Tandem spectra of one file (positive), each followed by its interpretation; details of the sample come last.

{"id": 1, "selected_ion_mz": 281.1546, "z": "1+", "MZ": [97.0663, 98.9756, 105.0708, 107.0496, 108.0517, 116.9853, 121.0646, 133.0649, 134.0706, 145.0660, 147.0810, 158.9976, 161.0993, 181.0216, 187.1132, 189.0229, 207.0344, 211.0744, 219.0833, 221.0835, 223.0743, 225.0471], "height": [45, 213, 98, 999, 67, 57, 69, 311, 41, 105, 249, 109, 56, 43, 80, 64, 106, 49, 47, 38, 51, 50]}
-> Ion formula C19H21O2+; adduct and structure open. Confidence 0.99. Observed at 4.2 min.
Possible structures (probability): 4-[7-(4-hydroxyphenyl)hepta-1,6-dienyl]phenol, Oc1ccc(C=CCCCC=Cc2ccc(O)cc2)cc1 as [M+H]+: 0.07; 1,7-bis(4-hydroxyphenyl)-(6E)-6-hepten-3-ol, Oc1ccc(C=CCCC(O)CCc2ccc(O)cc2)cc1 as [M+H-H2O]+: 0.05; something else: 0.88

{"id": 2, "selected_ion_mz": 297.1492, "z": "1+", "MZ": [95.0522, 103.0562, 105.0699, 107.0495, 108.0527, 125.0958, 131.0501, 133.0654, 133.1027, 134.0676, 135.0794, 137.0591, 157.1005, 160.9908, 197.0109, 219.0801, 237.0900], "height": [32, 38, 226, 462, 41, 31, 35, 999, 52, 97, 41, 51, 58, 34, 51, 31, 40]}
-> Ion formula C19H21O3+; adduct and structure open. Class: Diarylheptanoids. Confidence 0.95. Observed at 4.3 min.

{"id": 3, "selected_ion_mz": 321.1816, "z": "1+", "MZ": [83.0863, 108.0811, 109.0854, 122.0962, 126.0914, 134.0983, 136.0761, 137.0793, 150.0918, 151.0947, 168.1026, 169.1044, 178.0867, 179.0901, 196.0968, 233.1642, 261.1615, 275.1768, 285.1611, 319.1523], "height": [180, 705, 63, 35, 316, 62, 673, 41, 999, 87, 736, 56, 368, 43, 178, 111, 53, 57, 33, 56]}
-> C17H25N2O4+; most likely C17H24N2O4 as [M+H]+. No structure assigned. Confidence 0.91. Observed at 4.5 min.

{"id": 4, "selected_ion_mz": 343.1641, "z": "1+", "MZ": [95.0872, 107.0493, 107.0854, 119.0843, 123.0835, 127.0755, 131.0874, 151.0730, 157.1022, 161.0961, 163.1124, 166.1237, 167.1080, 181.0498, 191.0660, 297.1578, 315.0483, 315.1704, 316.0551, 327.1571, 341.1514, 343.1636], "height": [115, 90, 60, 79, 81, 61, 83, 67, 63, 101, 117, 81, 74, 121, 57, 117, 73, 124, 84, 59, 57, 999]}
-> Ion formula C17H24N2NaO4+; adduct and structure open. Another ion of the same compound would help confirm this. Confidence 0.98. Observed at 4.5 min.

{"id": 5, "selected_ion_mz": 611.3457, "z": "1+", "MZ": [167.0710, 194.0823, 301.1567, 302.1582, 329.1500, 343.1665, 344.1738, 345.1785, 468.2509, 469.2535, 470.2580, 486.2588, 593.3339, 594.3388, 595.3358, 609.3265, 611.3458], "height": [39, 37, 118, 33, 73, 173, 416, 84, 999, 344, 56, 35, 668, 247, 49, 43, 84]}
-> C33H47N4O7+; most likely C33H46N4O7 as [M+H]+. No structure assigned. Class: Tetrapyrroles and derivatives. Confidence 0.99. Observed at 4.5 min.
Possible structures for C33H46N4O7 [M+H]+ (probability): CCC1C(C=C2NC(Cc3[nH]c(CC4NC(=O)C(C(C)O)=C4C)c(C)c3CCC(=O)O)=C(CCC(=O)O)C2C)NC(=O)C1C: 0.06; CC=C1C(O)NC(Cc2[nH]c(C=c3[nH]c(=C(O)C4NC(=O)C(C)C4CC)c(C)c3CCC(=O)O)c(CCC(=O)O)c2C)C1C: 0.06; something else: 0.88

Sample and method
Source: Homo sapiens
Instrument: maXis
Preparation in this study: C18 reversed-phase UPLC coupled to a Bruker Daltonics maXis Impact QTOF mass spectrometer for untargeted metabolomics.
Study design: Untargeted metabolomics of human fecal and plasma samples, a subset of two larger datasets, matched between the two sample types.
Method: C18 RP-UPLC, Bruker maXis Impact
Data set: ONR Fecal match - ONR Plasma match
